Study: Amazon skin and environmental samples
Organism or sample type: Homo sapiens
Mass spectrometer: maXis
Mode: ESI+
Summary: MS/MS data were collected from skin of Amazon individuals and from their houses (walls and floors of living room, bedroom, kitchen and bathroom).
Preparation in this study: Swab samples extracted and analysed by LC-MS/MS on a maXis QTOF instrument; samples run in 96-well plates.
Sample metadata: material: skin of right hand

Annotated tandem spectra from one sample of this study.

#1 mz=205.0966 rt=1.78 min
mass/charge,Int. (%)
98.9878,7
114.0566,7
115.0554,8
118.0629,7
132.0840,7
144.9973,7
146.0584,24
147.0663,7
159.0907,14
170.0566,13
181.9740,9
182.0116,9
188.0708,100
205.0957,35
C11H13N2O2+; most likely C11H12N2O2 as [M+H]+. No structure assigned.
Possible structures for C11H12N2O2 [M+H]+ (probability): 2-(1H-indol-3-ylmethylamino)acetic acid, O=C(O)CNCc1c[nH]c2ccccc12 (0.21); Tryptophan, NC(Cc1c[nH]c2ccccc12)C(=O)O (0.07); something else (0.72)
Peak formulas, by exact mass: 205.0957: precursor; 188.0708: C11H10NO2+ (loss of NH3); 159.0907: C10H11N2+ (loss of CH2O2)

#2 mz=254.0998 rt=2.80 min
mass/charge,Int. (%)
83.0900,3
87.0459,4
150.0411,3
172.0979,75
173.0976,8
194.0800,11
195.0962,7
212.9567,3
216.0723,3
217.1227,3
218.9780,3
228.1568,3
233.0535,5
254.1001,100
Ion formula C10H17NNaO5+; adduct and structure open. Another ion of the same compound would help confirm this.
Peak formulas, by exact mass: 254.1001: precursor; 194.0800: C8H13NNaO3+ (loss of C2H4O2); 172.0979: C8H14NO3+ (loss of C2H3NaO2)

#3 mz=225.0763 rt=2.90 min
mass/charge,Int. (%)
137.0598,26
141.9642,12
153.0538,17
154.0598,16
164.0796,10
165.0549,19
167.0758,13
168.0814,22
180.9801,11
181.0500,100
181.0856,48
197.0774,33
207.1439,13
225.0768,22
Ion formula C11H13O5+; adduct and structure open.
Peak formulas, by exact mass: 225.0768: precursor; 181.0856: C10H13O3+ (loss of CO2); 181.0500: C9H9O4+ (loss of C2H4O); 165.0549: C9H9O3+ (loss of C2H4O2); 153.0538: C8H9O3+ (loss of C3H4O2); 137.0598: C8H9O2+ (loss of C3H4O3)

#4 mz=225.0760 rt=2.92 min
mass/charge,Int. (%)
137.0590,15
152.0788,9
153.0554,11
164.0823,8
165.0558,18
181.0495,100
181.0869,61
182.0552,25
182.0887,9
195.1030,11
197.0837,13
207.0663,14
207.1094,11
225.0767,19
Ion formula C11H13O5+; adduct and structure open.
Peak formulas, by exact mass: 225.0767: precursor; 207.0663: C11H11O4+ (loss of H2O); 181.0869: C10H13O3+ (loss of CO2); 181.0495: C9H9O4+ (loss of C2H4O); 153.0554: C8H9O3+ (loss of C3H4O2); 137.0590: C8H9O2+ (loss of C3H4O3)

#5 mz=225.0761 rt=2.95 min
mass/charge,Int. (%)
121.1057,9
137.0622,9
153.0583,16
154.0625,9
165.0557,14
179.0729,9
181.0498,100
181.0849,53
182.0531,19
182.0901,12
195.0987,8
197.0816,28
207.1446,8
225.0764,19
Ion formula C11H13O5+; adduct and structure open.
Peak formulas, by exact mass: 225.0764: precursor; 197.0816: C10H13O4+ (loss of CO); 181.0849: C10H13O3+ (loss of CO2); 181.0498: C9H9O4+ (loss of C2H4O); 165.0557: C9H9O3+ (loss of C2H4O2)

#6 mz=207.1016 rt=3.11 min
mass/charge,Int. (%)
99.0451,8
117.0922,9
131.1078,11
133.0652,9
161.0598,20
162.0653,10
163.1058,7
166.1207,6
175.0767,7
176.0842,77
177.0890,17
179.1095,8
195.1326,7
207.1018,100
Ion formula C12H15O3+; adduct and structure open.
Possible structures (probability): 3,4,5-Trimethoxycinnamyl alcohol, COc1cc(C=CCO)cc(OC)c1OC as [M+H-H2O]+ (0.20); 6,7-dimethoxy-3,4-dimethyl-1-benzofuran, COc1cc(C)c2c(C)coc2c1OC as [M+H]+ (0.06); 7,8-dimethoxy-1,2-dihydro-3-benzoxepine, COc1cc2c(cc1OC)CCOC=C2 as [M+H]+ (0.06); something else (0.68)
Peak formulas, by exact mass: 207.1018: precursor; 176.0842: C11H12O2+•; 161.0598: C10H9O2+ (loss of C2H6O); 133.0652: C9H9O+ (loss of C3H6O2); 99.0451: C5H7O2+ (loss of C7H8O)

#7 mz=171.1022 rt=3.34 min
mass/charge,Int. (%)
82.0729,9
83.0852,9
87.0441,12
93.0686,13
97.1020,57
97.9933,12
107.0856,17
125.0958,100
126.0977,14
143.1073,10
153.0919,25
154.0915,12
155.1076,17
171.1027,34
Ion formula C9H15O3+; adduct and structure open.
Peak formulas, by exact mass: 171.1027: precursor; 153.0919: C9H13O2+ (loss of H2O); 143.1073: C8H15O2+ (loss of CO); 125.0958: C8H13O+ (loss of CH2O2); 107.0856: C8H11+ (loss of CH2O2 + H2O); 97.1020: C7H13+ (loss of C2H2O3); 87.0441: C4H7O2+ (loss of C5H8O); 83.0852: C6H11+ (loss of C3H4O3)

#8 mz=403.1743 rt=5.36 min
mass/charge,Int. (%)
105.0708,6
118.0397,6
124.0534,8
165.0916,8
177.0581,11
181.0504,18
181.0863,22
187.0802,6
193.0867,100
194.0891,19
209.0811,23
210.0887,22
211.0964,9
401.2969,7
Ion formula C22H27O7+; adduct and structure open.
Peak formulas, by exact mass: 211.0964: C11H15O4+ (loss of C11H12O3); 210.0887: C11H14O4+•; 209.0811: C11H13O4+ (loss of C11H14O3); 193.0867: C11H13O3+; 181.0863: C10H13O3+; 181.0504: C9H9O4+; 165.0916: C10H13O2+; 105.0708: C8H9+

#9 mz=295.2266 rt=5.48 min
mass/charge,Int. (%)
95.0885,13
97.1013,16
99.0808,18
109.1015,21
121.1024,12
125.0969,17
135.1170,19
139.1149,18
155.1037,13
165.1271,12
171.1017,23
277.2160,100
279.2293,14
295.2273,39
Ion formula C18H31O3+; adduct and structure open.
Peak formulas, by exact mass: 295.2273: precursor; 277.2160: C18H29O2+ (loss of H2O); 171.1017: C9H15O3+ (loss of C9H16); 165.1271: C11H17O+ (loss of C7H14O2); 135.1170: C10H15+ (loss of C8H16O3); 125.0969: C8H13O+ (loss of C10H18O2); 109.1015: C8H13+ (loss of C10H18O3); 99.0808: C6H11O+ (loss of C12H20O2); 97.1013: C7H13+ (loss of C11H18O3)

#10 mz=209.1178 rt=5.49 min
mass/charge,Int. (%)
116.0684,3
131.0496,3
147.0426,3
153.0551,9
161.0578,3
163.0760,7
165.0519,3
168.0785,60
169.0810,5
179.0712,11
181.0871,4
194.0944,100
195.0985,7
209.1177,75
C12H17O3+; most likely C12H16O3 as [M+H]+. No structure assigned. Class: Phenol ethers.
Possible structures for C12H16O3 [M+H]+ (probability): Elemicin, C=CCc1cc(OC)c(OC)c(OC)c1 (0.33); gamma-Asarone, C=CCc1cc(OC)c(OC)cc1OC (0.15); 1,2,3-trimethoxy-4-prop-2-enylbenzene, C=CCc1ccc(OC)c(OC)c1OC (0.05); something else (0.47)
Peak formulas, by exact mass: 209.1177: precursor; 194.0944: C11H14O3+•; 179.0712: C10H11O3+ (loss of C2H6); 168.0785: C9H12O3+•; 163.0760: C10H11O2+ (loss of C2H6O); 153.0551: C8H9O3+ (loss of C4H8)

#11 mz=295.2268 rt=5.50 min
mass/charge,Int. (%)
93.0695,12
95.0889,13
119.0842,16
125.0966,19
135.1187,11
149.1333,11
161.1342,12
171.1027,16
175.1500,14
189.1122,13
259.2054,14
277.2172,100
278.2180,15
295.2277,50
Ion formula C18H31O3+; adduct and structure open.
Peak formulas, by exact mass: 295.2277: precursor; 277.2172: C18H29O2+ (loss of H2O); 259.2054: C18H27O+ (loss of 2 H2O); 171.1027: C9H15O3+ (loss of C9H16); 149.1333: C11H17+ (loss of C7H14O3); 125.0966: C8H13O+ (loss of C10H18O2); 93.0695: C7H9+

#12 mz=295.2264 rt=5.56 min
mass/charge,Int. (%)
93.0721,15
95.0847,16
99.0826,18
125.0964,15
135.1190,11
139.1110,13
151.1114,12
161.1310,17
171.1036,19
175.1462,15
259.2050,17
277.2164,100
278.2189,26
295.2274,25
Ion formula C18H31O3+; adduct and structure open.
Peak formulas, by exact mass: 295.2274: precursor; 277.2164: C18H29O2+ (loss of H2O); 259.2050: C18H27O+ (loss of 2 H2O); 151.1114: C10H15O+ (loss of C8H16O2); 139.1110: C9H15O+ (loss of C9H16O2); 125.0964: C8H13O+ (loss of C10H18O2); 95.0847: C7H11+

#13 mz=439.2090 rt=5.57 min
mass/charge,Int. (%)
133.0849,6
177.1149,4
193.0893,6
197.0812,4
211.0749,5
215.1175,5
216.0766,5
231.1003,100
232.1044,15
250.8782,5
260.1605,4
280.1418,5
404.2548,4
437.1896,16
C24H32NaO6+; most likely C12H16O3 as [2M+Na]+. No structure assigned. Class: Phenol ethers. Another ion of the same compound would help confirm this.
Peak formulas, by exact mass: 211.0749: C14H11O2+; 197.0812: C10H13O4+

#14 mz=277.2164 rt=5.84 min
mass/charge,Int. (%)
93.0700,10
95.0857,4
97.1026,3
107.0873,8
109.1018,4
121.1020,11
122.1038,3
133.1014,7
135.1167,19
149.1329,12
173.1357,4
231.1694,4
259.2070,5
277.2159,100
Ion formula C18H29O2+; adduct and structure open.
Peak formulas, by exact mass: 277.2159: precursor; 259.2070: C18H27O+ (loss of H2O); 149.1329: C11H17+ (loss of C7H12O2); 135.1167: C10H15+ (loss of C8H14O2); 133.1014: C10H13+ (loss of C8H16O2); 121.1020: C9H13+ (loss of C9H16O2); 109.1018: C8H13+ (loss of C10H16O2); 95.0857: C7H11+ (loss of C11H18O2); 93.0700: C7H9+ (loss of C11H20O2)

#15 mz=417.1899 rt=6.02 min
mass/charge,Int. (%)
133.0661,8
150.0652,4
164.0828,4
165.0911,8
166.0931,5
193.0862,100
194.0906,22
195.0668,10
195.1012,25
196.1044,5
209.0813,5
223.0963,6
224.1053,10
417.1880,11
Ion formula C23H29O7+; adduct and structure open.
Peak formulas, by exact mass: 417.1880: precursor; 223.0963: C12H15O4+ (loss of C11H14O3); 209.0813: C11H13O4+; 195.1012: C11H15O3+; 193.0862: C11H13O3+; 165.0911: C10H13O2+

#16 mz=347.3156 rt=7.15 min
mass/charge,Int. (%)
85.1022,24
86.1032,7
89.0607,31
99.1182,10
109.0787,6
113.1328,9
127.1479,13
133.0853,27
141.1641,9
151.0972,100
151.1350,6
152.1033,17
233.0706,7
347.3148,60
C20H43O4+; most likely C20H42O4 as [M+H]+. No structure assigned.
Possible structures for C20H42O4 [M+H]+ (probability): 2-[2-(2-tetradecoxyethoxy)ethoxy]ethanol, CCCCCCCCCCCCCCOCCOCCOCCO (0.43); 1-[2-[2-(2-hexoxyethoxy)ethoxy]ethoxy]octane, CCCCCCCCOCCOCCOCCOCCCCCC (0.04); something else (0.53)
Peak formulas, by exact mass: 347.3148: precursor; 151.0972: C6H15O4+ (loss of C14H28); 141.1641: C10H21+; 127.1479: C9H19+; 113.1328: C8H17+; 85.1022: C6H13+

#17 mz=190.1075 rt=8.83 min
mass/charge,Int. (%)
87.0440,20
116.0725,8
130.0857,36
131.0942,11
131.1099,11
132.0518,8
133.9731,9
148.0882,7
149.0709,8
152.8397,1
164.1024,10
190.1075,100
Ion formula C8H16NO4+; adduct and structure open.
Peak formulas, by exact mass: 190.1075: precursor; 130.0857: C6H12NO2+ (loss of C2H4O2); 87.0440: C4H7O2+ (loss of C4H9NO2)

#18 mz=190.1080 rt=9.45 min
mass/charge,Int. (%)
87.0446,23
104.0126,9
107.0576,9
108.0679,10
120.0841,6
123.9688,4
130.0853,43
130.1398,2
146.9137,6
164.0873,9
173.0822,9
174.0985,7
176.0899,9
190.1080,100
Ion formula C8H16NO4+; adduct and structure open.
Peak formulas, by exact mass: 190.1080: precursor; 130.0853: C6H12NO2+ (loss of C2H4O2); 87.0446: C4H7O2+ (loss of C4H9NO2)
